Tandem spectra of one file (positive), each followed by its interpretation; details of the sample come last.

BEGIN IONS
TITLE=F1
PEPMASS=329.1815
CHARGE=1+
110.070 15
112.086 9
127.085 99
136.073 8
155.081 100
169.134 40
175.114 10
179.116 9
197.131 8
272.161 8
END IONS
Fragment formulas: 179.116 C10H15N2O+, 155.081 C7H11N2O2+, 127.085 C6H11N2O+, 112.086 C5H10N3+, 110.070 C5H8N3+. Ion C14H25N4O5+, likely [M+H]+ of C14H24N4O5; structure open. Class: Polypeptides. tR 108 s.
Ranked candidates for C14H24N4O5 [M+H]+: CC(C)C(NC(=O)C1CCCN1C(=O)CN)C(=O)NCC(=O)O (in silico): 0.17; other: 0.83

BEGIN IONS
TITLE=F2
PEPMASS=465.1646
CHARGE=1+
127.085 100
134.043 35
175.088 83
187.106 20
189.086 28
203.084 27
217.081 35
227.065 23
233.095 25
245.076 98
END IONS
Ion C17H29N4O9S+, likely [M+H]+ of C17H28N4O9S; structure open. Class: Polypeptides. tR 110 s.
Ranked candidates for C17H28N4O9S [M+H]+: CSCCC(NC(=O)C(C)N)C(=O)NC(CCC(=O)O)C(=O)NC(CC(=O)O)C(=O)O (in silico): 0.22; other: 0.78

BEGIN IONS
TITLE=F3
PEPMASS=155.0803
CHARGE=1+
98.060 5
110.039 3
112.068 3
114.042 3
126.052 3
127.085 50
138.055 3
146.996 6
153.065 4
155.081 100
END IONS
Assigned ions: 138.055 C7H8NO2+, 127.085 C6H11N2O+, 98.060 C5H8NO+. The ion is C7H11N2O2+. Class: Carboxylic acids and derivatives. tR 124 s.

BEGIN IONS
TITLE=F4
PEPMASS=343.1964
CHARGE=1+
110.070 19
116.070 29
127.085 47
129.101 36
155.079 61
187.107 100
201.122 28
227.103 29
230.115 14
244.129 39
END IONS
Main product ions: 201.122 C9H17N2O3+, 187.107 C8H15N2O3+, 129.101 C6H13N2O+, 127.085 C6H11N2O+, 116.070 C5H10NO2+, 110.070 C5H8N3+. Ion C15H27N4O5+, likely [M+H]+ of C15H26N4O5; structure open. tR 124 s.
Ranked candidates for C15H26N4O5 [M+H]+: CC(NC(=O)C1CCCN1C(=O)CNC(=O)C(N)C(C)C)C(=O)O (in silico): 0.12; other: 0.88

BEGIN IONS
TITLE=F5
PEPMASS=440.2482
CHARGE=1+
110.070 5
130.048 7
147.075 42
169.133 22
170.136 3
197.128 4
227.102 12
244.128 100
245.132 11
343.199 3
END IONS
Peaks explained: 244.128 C10H18N3O4+, 227.102 C10H15N2O4+, 169.133 C9H17N2O+, 147.075 C5H11N2O3+. Ion C20H34N5O6+, likely [M+H]+ of C20H33N5O6; structure open. Class: Polypeptides. tR 133 s.
Ranked candidates for C20H33N5O6 [M+H]+: CC(C)C(NC(=O)C1CCCN1)C(=O)N1CCCC1C(=O)NC(CCC(N)=O)C(=O)O (in silico): 0.24; other: 0.76

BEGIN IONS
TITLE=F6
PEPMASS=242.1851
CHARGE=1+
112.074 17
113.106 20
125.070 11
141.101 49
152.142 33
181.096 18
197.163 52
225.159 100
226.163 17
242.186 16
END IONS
Main product ions: 225.159 C12H21N2O2+, 197.163 C11H21N2O+, 141.101 C7H13N2O+. Ion C12H24N3O2+, likely [M+H]+ of C12H23N3O2; structure open. tR 142 s.
Ranked candidates for C12H23N3O2 [M+H]+: 3-(4-aminobutyl)-6-(2-methylpropyl)piperazine-2,5-dione, CC(C)CC1NC(=O)C(CCCCN)NC1=O: 0.25; 3-(4-aminobutyl)-6-[(2S)-butan-2-yl]piperazine-2,5-dione, CCC(C)C1NC(=O)C(CCCCN)NC1=O (in silico): 0.06; other: 0.69

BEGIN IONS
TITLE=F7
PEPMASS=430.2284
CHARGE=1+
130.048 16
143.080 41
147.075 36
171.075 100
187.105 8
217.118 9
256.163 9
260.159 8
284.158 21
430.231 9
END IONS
Fragments: 284.158 C13H22N3O4+, 217.118 C9H17N2O4+, 171.075 C7H11N2O3+, 147.075 C5H11N2O3+, 143.080 C6H11N2O2+, 130.048 C5H8NO3+. Ion C18H32N5O7+, likely [M+H]+ of C18H31N5O7; structure open. tR 146 s.

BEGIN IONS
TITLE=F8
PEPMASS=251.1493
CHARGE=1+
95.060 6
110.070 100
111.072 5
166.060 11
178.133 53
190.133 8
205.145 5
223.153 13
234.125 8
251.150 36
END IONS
Peaks explained: 223.153 C11H19N4O+, 178.133 C10H16N3+, 166.060 C7H8N3O2+, 110.070 C5H8N3+. The ion is C12H19N4O2+. Class: Carboxylic acids and derivatives. tR 147 s.

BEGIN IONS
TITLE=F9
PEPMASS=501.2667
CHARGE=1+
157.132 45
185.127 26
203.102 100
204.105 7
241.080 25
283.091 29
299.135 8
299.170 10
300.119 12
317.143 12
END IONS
Fragments: 317.143 C12H21N4O6+, 283.091 C12H15N2O6+, 185.127 C9H17N2O2+, 157.132 C8H17N2O+. Ion C21H37N6O8+, likely [M+H]+ of C21H36N6O8; structure open. Class: Polypeptides. tR 149 s.
Ranked candidates for C21H36N6O8 [M+H]+: CC(C)CC(NC(=O)C(C)N)C(=O)NC(CC(N)=O)C(=O)N1CCCC1C(=O)NC(CO)C(=O)O (in silico): 0.07; CCC(C)C(NC(=O)C(C)N)C(=O)NC(CC(N)=O)C(=O)N1CCCC1C(=O)NC(CO)C(=O)O (in silico): 0.04; other: 0.89

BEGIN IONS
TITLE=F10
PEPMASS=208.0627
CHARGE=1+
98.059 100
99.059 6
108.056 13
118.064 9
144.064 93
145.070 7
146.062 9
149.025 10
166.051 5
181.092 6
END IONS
Assigned ions: 144.064 C6H10NO3+, 98.059 C5H8NO+. Ion C7H14NO4S+, likely [M+H]+ of C7H13NO4S; structure open. Class: Carboxylic acids and derivatives. tR 155 s.
Ranked candidates for C7H13NO4S [M+H]+: N-Acetylmethionine sulfoxide, CC(=O)NC(CCS(C)=O)C(=O)O: 0.40; other: 0.60

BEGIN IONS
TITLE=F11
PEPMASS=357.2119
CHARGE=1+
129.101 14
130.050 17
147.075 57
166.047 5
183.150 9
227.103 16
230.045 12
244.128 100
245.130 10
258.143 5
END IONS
Main product ions: 258.143 C11H20N3O4+, 244.128 C10H18N3O4+, 147.075 C5H11N2O3+, 130.050 C5H8NO3+, 129.101 C6H13N2O+. Ion C16H29N4O5+, likely [M+H]+ of C16H28N4O5; structure open. tR 156 s.
Ranked candidates for C16H28N4O5 [M+H]+: Ile-Pro-Gln, CCC(C)C(N)C(=O)N1CCCC1C(=O)NC(CCC(N)=O)C(=O)O: 0.23; Leu-Pro-Gln, CC(C)CC(N)C(=O)N1CCCC1C(=O)NC(CCC(N)=O)C(=O)O: 0.11; other: 0.66

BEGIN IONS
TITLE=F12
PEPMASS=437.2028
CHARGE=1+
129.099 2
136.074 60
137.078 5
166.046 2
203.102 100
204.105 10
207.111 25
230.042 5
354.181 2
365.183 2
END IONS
Main product ions: 230.042 C12H8NO4+, 207.111 C11H15N2O2+, 203.102 C8H15N2O4+. Ion C20H29N4O7+, likely [M+H]+ of C20H28N4O7; structure open. Class: Polypeptides. tR 158 s.
Ranked candidates for C20H28N4O7 [M+H]+: CC(N)C(=O)NC(Cc1ccc(O)cc1)C(=O)N1CCCC1C(=O)NC(CO)C(=O)O (in silico): 0.21; other: 0.79

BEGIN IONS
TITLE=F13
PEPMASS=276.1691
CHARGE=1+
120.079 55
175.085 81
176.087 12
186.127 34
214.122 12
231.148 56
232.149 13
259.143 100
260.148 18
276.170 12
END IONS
Fragment formulas: 259.143 C15H19N2O2+, 231.148 C14H19N2O+, 175.085 C10H11N2O+. The ion is C15H22N3O2+. Class: Carboxylic acids and derivatives. tR 159 s.

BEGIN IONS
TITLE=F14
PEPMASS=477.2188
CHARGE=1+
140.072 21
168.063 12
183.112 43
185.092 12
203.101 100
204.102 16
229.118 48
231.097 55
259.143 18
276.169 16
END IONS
Fragment formulas: 231.097 C9H15N2O5+, 229.118 C10H17N2O4+, 203.101 C8H15N2O4+. Ion C19H33N4O10+, likely [M+H]+ of C19H32N4O10; structure open. Class: Polypeptides. tR 162 s.
Ranked candidates for C19H32N4O10 [M+H]+: CC(C)C(NC(=O)C(CCC(=O)O)NC(=O)C(CCC(=O)O)NC(=O)C(N)C(C)O)C(=O)O (in silico): 0.14; other: 0.86

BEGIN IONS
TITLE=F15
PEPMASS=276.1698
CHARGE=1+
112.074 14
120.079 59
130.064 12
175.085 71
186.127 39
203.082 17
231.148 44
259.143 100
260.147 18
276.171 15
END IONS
The ion is C15H22N3O2+. Class: Carboxylic acids and derivatives. tR 165 s.

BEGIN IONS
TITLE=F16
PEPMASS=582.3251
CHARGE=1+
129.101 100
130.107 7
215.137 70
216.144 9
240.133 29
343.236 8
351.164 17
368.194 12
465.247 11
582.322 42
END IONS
Peaks explained: 240.133 C11H18N3O3+, 215.137 C10H19N2O3+, 129.101 C6H13N2O+. Ion C26H44N7O8+, likely [M+H]+ of C26H43N7O8; structure open. Class: Polypeptides. tR 175 s.
Ranked candidates for C26H43N7O8 [M+H]+: CC(C)C(NC(=O)C1CCCN1C(=O)C(CCCCN)NC(=O)C(CCC(N)=O)NC(=O)C1CCC(=O)N1)C(=O)O (in silico): 0.17; other: 0.83

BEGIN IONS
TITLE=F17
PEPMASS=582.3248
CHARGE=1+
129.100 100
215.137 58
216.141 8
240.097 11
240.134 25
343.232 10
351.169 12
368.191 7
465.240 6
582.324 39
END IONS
Fragments: 368.191 C16H26N5O5+, 343.232 C16H31N4O4+, 215.137 C10H19N2O3+. Ion C26H44N7O8+, likely [M+H]+ of C26H43N7O8; structure open. Class: Polypeptides. tR 176 s.

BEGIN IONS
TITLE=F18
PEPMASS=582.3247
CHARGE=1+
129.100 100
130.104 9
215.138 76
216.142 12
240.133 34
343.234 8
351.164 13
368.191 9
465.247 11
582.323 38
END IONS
Main product ions: 368.191 C16H26N5O5+, 351.164 C16H23N4O5+, 240.133 C11H18N3O3+, 215.138 C10H19N2O3+, 129.100 C6H13N2O+. Ion C26H44N7O8+, likely [M+H]+ of C26H43N7O8; structure open. tR 178 s.
Ranked candidates for C26H43N7O8 [M+H]+: CC(C)C(NC(=O)C1CCCN1C(=O)C(CCCCN)NC(=O)C(CCC(N)=O)NC(=O)C1CCC(=O)N1)C(=O)O (in silico): 0.17; other: 0.83

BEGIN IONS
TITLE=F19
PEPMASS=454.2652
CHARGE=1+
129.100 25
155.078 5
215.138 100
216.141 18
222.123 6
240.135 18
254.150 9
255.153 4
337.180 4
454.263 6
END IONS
Main product ions: 222.123 C11H16N3O2+, 215.138 C10H19N2O3+, 129.100 C6H13N2O+. Ion C21H36N5O6+, likely [M+H]+ of C21H35N5O6; structure open. tR 182 s.
Ranked candidates for C21H35N5O6 [M+H]+: CC(C)C(NC(=O)C1CCCN1C(=O)C(CCCCN)NC(=O)C1CCC(=O)N1)C(=O)O (in silico): 0.22; other: 0.78

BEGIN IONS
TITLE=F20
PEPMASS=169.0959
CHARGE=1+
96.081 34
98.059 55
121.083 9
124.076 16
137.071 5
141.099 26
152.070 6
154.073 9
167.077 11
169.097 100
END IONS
Peaks explained: 98.059 C5H8NO+, 96.081 C6H10N+. Ion C8H13N2O2+, likely [M+H]+ of C8H12N2O2; structure open. tR 183 s.
Ranked candidates for C8H12N2O2 [M+H]+: Cyclo(-Ala-Pro), CC1N=C(O)C2CCCN2C1=O: 0.49; 3-methyl-6-propan-2-ylidenepiperazine-2,5-dione, CC(C)=C1NC(=O)C(C)NC1=O: 0.15; other: 0.36

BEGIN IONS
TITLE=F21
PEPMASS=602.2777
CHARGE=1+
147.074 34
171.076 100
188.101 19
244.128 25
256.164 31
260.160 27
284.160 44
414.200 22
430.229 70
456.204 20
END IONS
Main product ions: 171.076 C7H11N2O3+, 147.074 C5H11N2O3+. Ion C24H40N7O11+, likely [M+H]+ of C24H39N7O11; structure open. Class: Carboxylic acids and derivatives. tR 184 s.

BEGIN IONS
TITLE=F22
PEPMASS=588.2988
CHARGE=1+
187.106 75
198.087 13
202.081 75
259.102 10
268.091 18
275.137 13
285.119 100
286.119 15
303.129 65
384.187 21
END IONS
Main product ions: 303.129 C11H19N4O6+, 275.137 C15H19N2O3+, 187.106 C8H15N2O3+. Ion C24H42N7O10+, likely [M+H]+ of C24H41N7O10; structure open. Class: Carboxylic acids and derivatives. tR 191 s.

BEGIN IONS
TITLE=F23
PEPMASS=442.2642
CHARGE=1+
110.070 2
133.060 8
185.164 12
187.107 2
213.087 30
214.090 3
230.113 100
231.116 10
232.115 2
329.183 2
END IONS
Fragment formulas: 230.113 C9H16N3O4+, 213.087 C9H13N2O4+, 185.164 C10H21N2O+, 133.060 C4H9N2O3+. Ion C20H36N5O6+, likely [M+H]+ of C20H35N5O6; structure open. tR 193 s.
Ranked candidates for C20H35N5O6 [M+H]+: CCC(C)C(N)C(=O)NC(C(=O)N1CCCC1C(=O)NC(CC(N)=O)C(=O)O)C(C)C (in silico): 0.10; CC(C)CC(N)C(=O)NC(C(=O)N1CCCC1C(=O)NC(CC(N)=O)C(=O)O)C(C)C (in silico): 0.07; other: 0.83

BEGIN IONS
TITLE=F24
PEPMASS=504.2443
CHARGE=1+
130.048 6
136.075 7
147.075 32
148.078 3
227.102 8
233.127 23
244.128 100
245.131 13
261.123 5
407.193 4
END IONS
Fragments: 244.128 C10H18N3O4+, 233.127 C13H17N2O2+, 227.102 C10H15N2O4+, 147.075 C5H11N2O3+. Ion C24H34N5O7+, likely [M+H]+ of C24H33N5O7; structure open. Class: Polypeptides. tR 199 s.
Ranked candidates for C24H33N5O7 [M+H]+: NC(=O)CCC(NC(=O)C1CCCN1C(=O)C(Cc1ccc(O)cc1)NC(=O)C1CCCN1)C(=O)O (in silico): 0.23; other: 0.77

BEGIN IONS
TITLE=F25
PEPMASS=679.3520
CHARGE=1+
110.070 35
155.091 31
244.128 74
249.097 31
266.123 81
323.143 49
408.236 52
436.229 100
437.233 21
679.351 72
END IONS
Fragment formulas: 266.123 C11H16N5O3+, 249.097 C11H13N4O3+, 155.091 C6H11N4O+, 110.070 C5H8N3+. Ion C29H47N10O9+, likely [M+H]+ of C29H46N10O9; structure open. tR 206 s.
Ranked candidates for C29H46N10O9 [M+H]+: CC(C)CC(NC(=O)CNC(=O)C(CCC(N)=O)NC(=O)C(N)Cc1cnc[nH]1)C(=O)N1CCCC1C(=O)NC(CCC(N)=O)C(=O)O: 0.46; CCC(C)C(NC(=O)CNC(=O)C(CCC(N)=O)NC(=O)C(N)Cc1cnc[nH]1)C(=O)N1CCCC1C(=O)NC(CCC(N)=O)C(=O)O (in silico): 0.05; other: 0.49

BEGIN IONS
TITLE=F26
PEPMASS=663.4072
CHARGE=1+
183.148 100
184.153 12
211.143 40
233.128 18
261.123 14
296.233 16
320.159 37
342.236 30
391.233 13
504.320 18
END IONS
Fragments: 320.159 C16H22N3O4+, 211.143 C11H19N2O2+, 183.148 C10H19N2O+. Ion C33H55N6O8+, likely [M+H]+ of C33H54N6O8; structure open. tR 368 s.

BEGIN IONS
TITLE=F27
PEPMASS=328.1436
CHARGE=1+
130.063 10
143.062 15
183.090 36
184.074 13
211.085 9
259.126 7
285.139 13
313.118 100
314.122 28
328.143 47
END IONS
Fragment formulas: 211.085 C13H11N2O+, 184.074 C12H10NO+, 183.090 C12H11N2+, 130.063 C9H8N+. Ion C21H18N3O+, likely [M+H]+ of C21H17N3O; structure open. Class: Indoles and derivatives. tR 376 s.
Ranked candidates for C21H17N3O [M+H]+: CC1(c2c[nH]c3ccccc23)C=C(O)C(c2c[nH]c3ccccc23)=N1 (in silico): 0.08; CC1N=C(c2c[nH]c3ccccc23)C=C1c1c(O)[nH]c2ccccc12 (in silico): 0.04; CC1(c2c[nH]c3ccccc23)CC(c2c[nH]c3ccccc23)=NC1=O (in silico): 0.04; other: 0.84

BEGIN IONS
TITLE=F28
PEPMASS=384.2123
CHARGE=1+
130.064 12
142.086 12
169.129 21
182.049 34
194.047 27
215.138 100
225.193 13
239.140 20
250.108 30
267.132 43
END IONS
Fragments: 267.132 C13H19N2O4+, 225.193 C13H25N2O+, 215.138 C10H19N2O3+, 142.086 C7H12NO2+. Ion C18H30N3O6+, likely [M+H]+ of C18H29N3O6; structure open. tR 383 s.

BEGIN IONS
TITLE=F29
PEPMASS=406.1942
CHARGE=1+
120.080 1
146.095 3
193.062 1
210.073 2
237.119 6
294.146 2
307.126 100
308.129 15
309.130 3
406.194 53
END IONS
Ion C18H29N3NaO6+, likely [M+Na]+ of C18H29N3O6; structure open. tR 384 s.

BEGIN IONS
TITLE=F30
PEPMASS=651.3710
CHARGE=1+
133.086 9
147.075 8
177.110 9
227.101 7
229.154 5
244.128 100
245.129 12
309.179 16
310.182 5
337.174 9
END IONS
Fragments: 244.128 C10H18N3O4+, 229.154 C11H21N2O3+, 147.075 C5H11N2O3+. The ion is C31H51N6O9+. tR 404 s.

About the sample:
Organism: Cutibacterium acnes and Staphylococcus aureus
Acquired on: maXis
Study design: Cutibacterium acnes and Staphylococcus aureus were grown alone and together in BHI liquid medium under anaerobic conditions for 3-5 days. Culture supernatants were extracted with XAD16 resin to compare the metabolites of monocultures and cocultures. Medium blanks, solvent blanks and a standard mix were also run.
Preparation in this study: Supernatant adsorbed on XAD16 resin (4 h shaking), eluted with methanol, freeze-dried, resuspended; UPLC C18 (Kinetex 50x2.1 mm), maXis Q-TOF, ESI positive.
Medium: BHI liquid medium
Material: culture supernatant XAD16 extract
Setting: anaerobic culture
Strain: KPA171202 and JE2
Treatment: coculture
Method: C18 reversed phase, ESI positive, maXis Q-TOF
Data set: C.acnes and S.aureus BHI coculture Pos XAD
